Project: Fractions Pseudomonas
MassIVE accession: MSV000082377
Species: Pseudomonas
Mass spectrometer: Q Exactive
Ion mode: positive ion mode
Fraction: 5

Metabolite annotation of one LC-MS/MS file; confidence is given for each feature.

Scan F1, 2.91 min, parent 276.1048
102.055[72] "C4H8NO2+ loss of C11H10S"
115.054[42] "C9H7+ loss of C6H11NO2S"
128.062[31] "C10H8+•"
129.070[22] "C10H9+ loss of C5H9NO2S"
131.086[31] "C10H11+ loss of C5H7NO2S"
132.011[50] "C4H6NO2S+ loss of C11H12"
141.070[128] "C11H9+ loss of C4H9NO2S"
142.077[28] "C11H10+•"
143.085[183] "C11H11+ loss of C4H7NO2S"
146.027[27] "C5H8NO2S+ loss of C10H10"
146.096[26] "C10H12N+ loss of C5H6O2S"
147.026[27] "C9H7S+ loss of C6H11NO2"
155.085[19] "C12H11+ loss of C3H7NO2S"
170.096[35] "C12H12N+ loss of C3H6O2S"
171.104[31] "C12H13N+•"
172.112[106] "C12H14N+ loss of C3H4O2S"
173.042[78] "C11H9S+ loss of C4H9NO2"
175.057[132] "C11H11S+ loss of C4H7NO2"
195.117[22] "C15H15+ loss of H3NO2S"
202.068[24] "C12H12NS+ loss of C3H6O2"
247.066[29] "C13H13NO2S+•"
276.105[999] "precursor"
Result: Best ion formula, uncertain: C15H18NO2S+.

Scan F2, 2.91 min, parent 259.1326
83.049[87] "C5H7O+ loss of C11H12O2"
101.060[186] "C5H9O2+ loss of C11H10O"
111.044[128] "C6H7O2+ loss of C10H12O"
129.055[58] "C6H9O3+ loss of C10H10"
129.070[53] "C10H9+ loss of C6H10O3"
143.085[111] "C11H11+ loss of C5H8O3"
153.070[79] "C12H9+ loss of C4H10O3"
157.065[73] "C11H9O+ loss of C5H10O2"
165.070[61] "C13H9+ loss of C3H10O3"
167.085[219] "C13H11+ loss of C3H8O3"
169.101[66] "C13H13+ loss of C3H6O3"
180.093[86]
181.031[106]
181.101[64] "C14H13+ loss of C2H6O3"
195.117[999] "C15H15+ loss of CH2O2 + H2O"
199.112[61] "C14H15O+ loss of C2H4O2"
209.025[119]
213.127[169] "C15H17O+ loss of CH2O2"
223.111[61] "C16H15O+ loss of 2 H2O"
241.053[49]
241.122[135] "C16H17O2+ loss of H2O"
259.133[95] "precursor"
Result: The ion is C16H19O3+.

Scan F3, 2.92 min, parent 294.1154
86.006[18]
102.055[88] "C4H8NO2+ loss of C11H12OS"
114.001[25]
115.054[188] "C9H7+ loss of C6H13NO3S"
117.070[32]
128.062[45]
131.085[68] "C10H11+ loss of C5H9NO3S"
132.011[73] "C4H6NO2S+ loss of C11H14O"
134.027[21]
141.070[324] "C11H9+ loss of C4H11NO3S"
143.085[309] "C11H11+ loss of C4H9NO3S"
146.027[33]
146.096[31]
147.026[21]
155.086[20]
171.104[25]
172.112[86] "C12H14N+ loss of C3H6O3S"
173.042[83] "C11H9S+ loss of C4H11NO3"
175.058[134] "C11H11S+ loss of C4H9NO3"
204.084[20]
247.065[24]
276.105[999] "C15H18NO2S+ loss of H2O"
Result: C15H20NO3S+; most likely C15H19NO3S as [M+H]+. No structure assigned.

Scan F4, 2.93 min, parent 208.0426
84.960[516]
89.006[37] "C3H5OS+ loss of C7H5NO"
102.970[83]
120.044[740] "C7H6NO+ loss of C3H4OS"
120.981[33]
125.986[79]
137.005[32] "C7H5OS+ loss of C3H5NO"
143.997[173]
149.060[18]
150.037[23]
162.007[14]
162.055[11]
178.032[660] "C9H8NOS+ loss of CH2O"
179.040[12]
180.028[12]
188.094[12]
190.032[155] "C10H8NOS+ loss of H2O"
201.102[10]
208.042[999] "precursor"
Result: The ion is C10H10NO2S+. May be an in-source fragment.

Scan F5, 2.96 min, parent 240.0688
86.060[34]
88.021[22]
103.021[77] "C4H7OS+ loss of C7H7NO2"
103.054[40] "C8H7+ loss of C3H7NO3S"
107.049[186] "C7H7O+ loss of C4H7NO2S"
112.039[332] "C5H6NO2+ loss of C6H8OS"
120.048[89] "C4H10NOS+ loss of C7H4O2"
121.028[282] "C7H5O2+ loss of C4H9NOS"
131.049[128] "C9H7O+ loss of C2H7NO2S"
146.060[125] "C9H8NO+ loss of C2H6O2S"
163.075[14]
174.055[658] "C10H8NO2+ loss of CH6OS"
178.032[10]
206.081[999] "C11H12NO3+ loss of H2S"
208.042[34]
240.069[178] "precursor"
Result: C11H14NO3S+; most likely C11H13NO3S as [M+H]+. No structure assigned.

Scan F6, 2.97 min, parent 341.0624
82.065[34]
100.022[56] "C4H6NS+"
102.055[45] "C4H8NO2+"
120.044[50] "C7H6NO+"
126.037[217] "C6H8NS+"
128.053[296] "C6H10NS+"
136.043[160] "C4H10NO2S+"
137.005[146] "C7H5OS+"
146.027[305] "C5H8NO2S+ loss of C9H9NO2S"
158.009[42] "C6H8NS2+ loss of C8H9NO4"
172.042[276] "C7H10NO2S+ loss of C7H7NO2S"
178.032[606] "C9H8NOS+ loss of C5H9NO3S"
190.032[34]
196.120[33]
206.027[999] "C10H8NO2S+ loss of C4H9NO2S"
214.130[47]
215.118[57] "C13H15N2O+ loss of CH2O3S2"
240.015[322] "C10H10NO2S2+ loss of C4H7NO2"
242.126[42]
279.061[36]
323.052[126] "C14H15N2O3S2+ loss of H2O"
341.062[317] "precursor"
Result: C14H17N2O4S2+; most likely C14H16N2O4S2 as [M+H]+. No structure assigned.

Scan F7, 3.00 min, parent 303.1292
81.034[32]
84.044[22]
85.028[34]
85.039[21]
97.028[30]
99.044[25]
134.081[41] "C5H12NO3+ loss of C6H7N3O3"
141.041[37]
142.048[95]
143.056[71] "C4H7N4O2+ loss of C7H12O4"
152.046[31]
155.056[25]
167.056[22]
169.072[138] "C6H9N4O2+ loss of C5H10O4"
170.080[175] "C6H10N4O2+•"
171.088[999] "C6H11N4O2+ loss of C5H8O4"
195.087[79]
213.098[681] "C8H13N4O3+ loss of C3H6O3"
267.108[165] "C11H15N4O4+ loss of 2 H2O"
285.119[40] "C11H17N4O5+ loss of H2O"
286.102[32]
303.130[637] "precursor"
Result: C11H19N4O6+; most likely C11H18N4O6 as [M+H]+. No structure assigned.

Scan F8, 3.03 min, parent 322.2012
87.044[24]
99.044[271] "C5H7O2+"
117.054[25]
129.070[71] "C10H9+ loss of C8H19NO4"
143.085[308] "C11H11+ loss of C7H17NO4"
145.101[74] "C11H13+ loss of C7H15NO4"
155.085[74] "C12H11+ loss of C6H17NO4"
157.064[98] "C11H9O+ loss of C7H19NO3"
167.085[101] "C13H11+ loss of C5H17NO4"
169.101[199] "C13H13+ loss of C5H15NO4"
179.085[62]
181.101[184]
185.132[51] "C14H17+ loss of C4H11NO4"
195.117[870] "C15H15+ loss of C3H13NO4"
197.096[333]
199.112[85]
205.101[155] "C16H13+ loss of C2H15NO4"
213.127[933] "C15H17O+ loss of C3H11NO3"
219.988[137]
220.991[328]
223.112[473] "C16H15O+ loss of C2H13NO3"
241.122[999] "C16H17O2+ loss of C2H11NO2"
Result: C18H28NO4+; most likely C18H24O4 as [M+NH4]+. No structure assigned.

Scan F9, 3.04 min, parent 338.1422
90.037[37] "C3H8NS+"
102.055[310] "C4H8NO2+"
105.070[592] "C8H9+"
113.060[128] "C6H9O2+"
117.070[172] "C9H9+"
129.070[70] "C10H9+"
131.085[20]
134.027[60] "C4H8NO2S+"
143.085[109] "C11H11+ loss of C6H13NO4S"
145.101[55] "C11H13+ loss of C6H11NO4S"
155.086[68] "C12H11+ loss of C5H13NO4S"
157.101[106] "C12H13+ loss of C5H11NO4S"
159.117[108] "C12H15+ loss of C5H9NO4S"
169.101[123] "C13H13+ loss of C4H11NO4S"
185.096[48] "C13H13O+ loss of C4H11NO3S"
187.112[213] "C13H15O+ loss of C4H9NO3S"
201.091[68] "C13H13O2+ loss of C4H11NO2S"
216.138[22]
234.149[358] "C14H20NO2+ loss of C3H4O2S"
292.136[47] "C16H22NO2S+ loss of CH2O2"
320.131[78] "C17H22NO3S+ loss of H2O"
338.142[999] "precursor"
Result: The ion is C17H24NO4S+.

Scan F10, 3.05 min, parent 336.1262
88.022[55] "C3H6NS+"
88.039[39]
102.055[59] "C4H8NO2+"
129.070[80] "C10H9+"
134.027[278] "C4H8NO2S+"
136.043[125] "C4H10NO2S+"
141.069[83] "C11H9+ loss of C6H13NO4S"
143.085[68] "C11H11+ loss of C6H11NO4S"
145.101[35]
153.070[20]
155.085[746] "C12H11+ loss of C5H11NO4S"
157.101[38]
165.070[55] "C13H9+ loss of C4H13NO4S"
173.096[70] "C12H13O+ loss of C5H9NO3S"
183.080[122] "C13H11O+ loss of C4H11NO3S"
185.096[28]
187.057[85] "C12H11S+ loss of C5H11NO4"
201.091[999] "C13H13O2+ loss of C4H9NO2S"
215.052[55] "C13H11OS+ loss of C4H11NO3"
232.133[36]
233.063[78] "C13H13O2S+ loss of C4H9NO2"
336.126[283] "precursor"
Result: The ion is C17H22NO4S+.

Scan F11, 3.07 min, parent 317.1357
80.998[33] "C4HO2+"
114.849[37]
243.099[616] "C13H16NaO3+ loss of C3H6O2"
317.135[999] "precursor"
Result: The ion is C16H22NaO5+.

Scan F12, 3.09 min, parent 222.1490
84.104[179]
91.054[223] "C7H7+ loss of C6H13NO2"
119.049[999] "C8H7O+ loss of C5H13NO"
120.044[248] "C7H6NO+ loss of C6H14O"
163.038[290]
178.122[262] "C11H16NO+ loss of C2H4O"
194.028[279]
212.972[180]
222.148[270] "precursor"
Result: The ion is C13H20NO2+.

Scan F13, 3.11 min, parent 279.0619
83.060[21]
100.021[273] "C4H6NS+ loss of C9H9NOS"
102.037[442] "C4H8NS+ loss of C9H7NOS"
120.044[26]
137.005[14]
178.032[322] "C9H8NOS+ loss of C4H7NS"
180.047[13]
187.087[31]
190.032[108] "C10H8NOS+ loss of C3H7NS"
191.039[17]
192.048[14]
194.064[16]
200.094[13]
219.059[999] "C11H11N2OS+ loss of C2H4S"
222.004[49] "C10H8NOS2+ loss of C3H7N"
279.062[666] "precursor"
Result: The ion is C13H15N2OS2+.

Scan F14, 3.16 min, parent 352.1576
88.021[29] "C3H6NS+"
102.055[50] "C4H8NO2+"
105.069[24]
113.060[28] "C6H9O2+"
134.027[314] "C4H8NO2S+"
143.085[27]
146.027[134] "C5H8NO2S+"
147.026[700] "C9H7S+"
171.117[28] "C13H15+ loss of C5H11NO4S"
205.872[27]
213.074[177]
230.153[63] "C15H20NO+ loss of C3H6O3S"
231.084[42] "C14H15OS+ loss of C4H11NO3"
247.154[30]
248.165[206] "C15H22NO2+ loss of C3H4O2S"
306.153[175] "C17H24NO2S+ loss of CH2O2"
334.146[161] "C18H24NO3S+ loss of H2O"
352.157[999] "precursor"
Result: Best ion formula, uncertain: C18H26NO4S+.

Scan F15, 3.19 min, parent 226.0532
89.006[27]
120.044[579] "C7H6NO+ loss of C3H6O2S"
121.028[32]
150.037[11]
162.054[11]
178.032[500] "C9H8NOS+ loss of CH4O2"
190.032[68] "C10H8NOS+ loss of 2 H2O"
208.042[999] "C10H10NO2S+ loss of H2O"
226.053[508] "precursor"
Result: C10H12NO3S+; most likely C10H11NO3S as [M+H]+. No structure assigned.
Chance of each structure for C10H11NO3S [M+H]+: OCC1N=C(c2ccccc2O)SC1O (in silico): 0.05; Oc1ccccc1C1=NC(C(O)O)CS1 (in silico): 0.04; OCC1(O)CSC(c2ccccc2O)=N1 (in silico): 0.03; other: 0.88

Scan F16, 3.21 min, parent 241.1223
85.028[25]
129.070[23]
141.070[60] "C11H9+ loss of C5H8O2"
143.085[63] "C11H11+ loss of C5H6O2"
153.070[140] "C12H9+ loss of C4H8O2"
155.086[22]
165.070[78] "C13H9+ loss of C3H8O2"
166.078[157] "C13H10+•"
167.085[159] "C13H11+ loss of C3H6O2"
169.101[31]
179.085[86] "C14H11+ loss of C2H6O2"
180.093[41]
181.068[28]
181.101[999] "C14H13+ loss of C2H4O2"
195.081[24]
195.117[264] "C15H15+ loss of CH2O2"
197.096[26]
199.112[52] "C14H15O+ loss of C2H2O"
205.101[51] "C16H13+ loss of 2 H2O"
213.127[51] "C15H17O+ loss of CO"
223.111[110] "C16H15O+ loss of H2O"
241.122[194] "precursor"
Result: The ion is C16H17O2+.

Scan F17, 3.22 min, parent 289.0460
98.878[6]
109.076[25] "C6H9N2+ loss of C8H4OS2"
126.037[39] "C6H8NS+ loss of C8H5NOS"
128.983[110] "C5H5S2+ loss of C9H8N2O"
136.152[6]
157.026[5]
167.087[6]
170.009[11]
199.111[13]
201.090[7]
204.047[30] "C11H10NOS+ loss of C3H3NS"
214.031[12]
215.039[34]
243.056[7]
246.003[12]
248.020[358] "C12H10NOS2+ loss of C2H3N"
289.046[999] "precursor"
Result: The ion is C14H13N2OS2+. Likely class: Azoles.

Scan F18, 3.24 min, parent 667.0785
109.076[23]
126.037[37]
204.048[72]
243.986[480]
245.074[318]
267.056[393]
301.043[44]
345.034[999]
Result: Not annotated.

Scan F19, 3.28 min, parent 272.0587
120.044[87] "C7H6NO+ loss of C4H8O4S"
152.016[181] "C7H6NOS+ loss of C4H8O4"
153.024[106] "C7H7NOS+•"
178.032[388] "C9H8NOS+ loss of C2H6O4"
179.040[275] "C9H9NOS+•"
194.027[999] "C9H8NO2S+ loss of C2H6O3"
195.035[99]
Result: Level 4: C11H13NO5S | [M+H]+.

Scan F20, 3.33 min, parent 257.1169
101.023[74] "C4H5O3+ loss of C12H12"
128.062[41]
129.070[135] "C10H9+ loss of C6H8O3"
139.036[578]
141.070[492] "C11H9+ loss of C5H8O3"
143.085[76] "C11H11+ loss of C5H6O3"
153.070[86] "C12H9+ loss of C4H8O3"
154.078[85]
155.085[541] "C12H11+ loss of C4H6O3"
165.069[38]
167.085[80] "C13H11+ loss of C3H6O3"
169.101[988] "C13H13+ loss of C3H4O3"
178.077[213] "C14H10+•"
179.085[999] "C14H11+ loss of C2H6O3"
183.080[112] "C13H11O+ loss of C3H6O2"
193.101[948] "C15H13+ loss of CH2O2 + H2O"
195.117[42] "C15H15+ loss of CH2O3"
197.096[424] "C14H13O+ loss of C2H4O2"
201.091[86] "C13H13O2+ loss of C3H4O"
211.111[59] "C15H15O+ loss of CH2O2"
239.106[163] "C16H15O2+ loss of H2O"
257.117[85] "precursor"
Result: The ion is C16H17O3+.

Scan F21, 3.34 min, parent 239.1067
115.054[28]
141.070[15]
165.070[19]
167.085[11]
169.101[38]
178.077[187] "C14H10+•"
179.085[999] "C14H11+ loss of C2H4O2"
193.101[557] "C15H13+ loss of CH2O2"
197.096[53] "C14H13O+ loss of C2H2O"
211.112[14]
221.096[29]
239.106[150] "precursor"
Result: The ion is C16H15O2+.

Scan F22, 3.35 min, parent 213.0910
88.076[43]
107.085[13]
109.101[18]
121.101[50]
129.070[54] "C10H9+ loss of C4H4O2"
137.096[14]
141.070[34]
143.085[79] "C11H11+ loss of C3H2O2"
149.133[20]
152.062[49]
153.070[999] "C12H9+ loss of C2H4O2"
157.064[15]
159.117[12]
165.069[41] "C13H9+ loss of CH4O2"
167.085[887] "C13H11+ loss of CH2O2"
171.080[241] "C12H11O+ loss of C2H2O"
177.127[12]
185.096[144] "C13H13O+ loss of CO"
195.080[62] "C14H11O+ loss of H2O"
195.117[21]
195.136[18]
213.091[686] "precursor"
Result: The ion is C14H13O2+.

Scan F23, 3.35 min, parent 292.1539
101.023[74] "C4H5O3+ loss of C12H17NO"
129.070[102] "C10H9+ loss of C6H13NO4"
131.085[52] "C10H11+ loss of C6H11NO4"
141.070[289] "C11H9+ loss of C5H13NO4"
143.085[53] "C11H11+ loss of C5H11NO4"
153.070[417] "C12H9+ loss of C4H13NO4"
155.085[317] "C12H11+ loss of C4H11NO4"
159.081[78] "C11H11O+ loss of C5H11NO3"
167.085[243] "C13H11+ loss of C3H11NO4"
169.101[805] "C13H13+ loss of C3H9NO4"
171.080[109] "C12H11O+ loss of C4H11NO3"
178.078[103] "C14H10+•"
179.085[999] "C14H11+ loss of C2H11NO4"
183.080[62] "C13H11O+ loss of C3H11NO3"
193.101[678] "C15H13+ loss of CH9NO4"
197.096[255] "C14H13O+ loss of C2H9NO3"
201.091[60] "C13H13O2+ loss of C3H9NO2"
211.112[63] "C15H15O+ loss of CH7NO3"
213.091[212] "C14H13O2+ loss of C2H9NO2"
217.086[96] "C13H13O3+ loss of C3H9NO"
239.107[182] "C16H15O2+ loss of 2 H2O + NH3"
257.117[75] "C16H17O3+ loss of H2O + NH3"
Result: C16H22NO4+; most likely C16H18O4 as [M+NH4]+. No structure assigned.

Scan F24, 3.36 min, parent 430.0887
112.021[93] "C5H6NS+"
120.044[22]
128.983[27]
137.005[270] "C7H5OS+"
146.060[25]
155.994[25]
161.071[17]
174.055[26]
190.032[37]
205.043[765] "C10H9N2OS+"
208.042[999] "C10H10NO2S+"
222.004[35]
231.058[108] "C12H11N2OS+ loss of C8H9NO3S"
242.051[35]
248.019[24]
265.046[34]
275.030[135] "C13H11N2OS2+ loss of C7H9NO3"
336.079[49] "C18H14N3O2S+ loss of C2H6O2S"
367.057[37]
394.067[48] "C20H16N3O2S2+ loss of 2 H2O"
412.078[266] "C20H18N3O3S2+ loss of H2O"
430.088[243] "precursor"
Result: C20H20N3O4S2+; most likely C20H19N3O4S2 as [M+H]+. No structure assigned.

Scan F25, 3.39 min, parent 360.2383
83.086[15]
84.045[21]
95.085[16]
96.045[197] "C5H6NO+"
97.101[19]
98.060[26]
99.044[28]
108.044[15]
109.028[49] "C6H5O2+"
126.055[310] "C6H8NO2+"
127.039[22]
134.027[14]
144.065[999] "C6H10NO3+"
163.148[24]
172.044[13]
179.976[15]
181.159[16]
264.196[14]
276.195[54] "C17H26NO2+ loss of CH8O4"
294.206[342] "C17H28NO3+ loss of CH6O3"
324.215[26]
342.227[70] "C18H32NO5+ loss of H2O"
Result: The ion is C18H34NO6+.
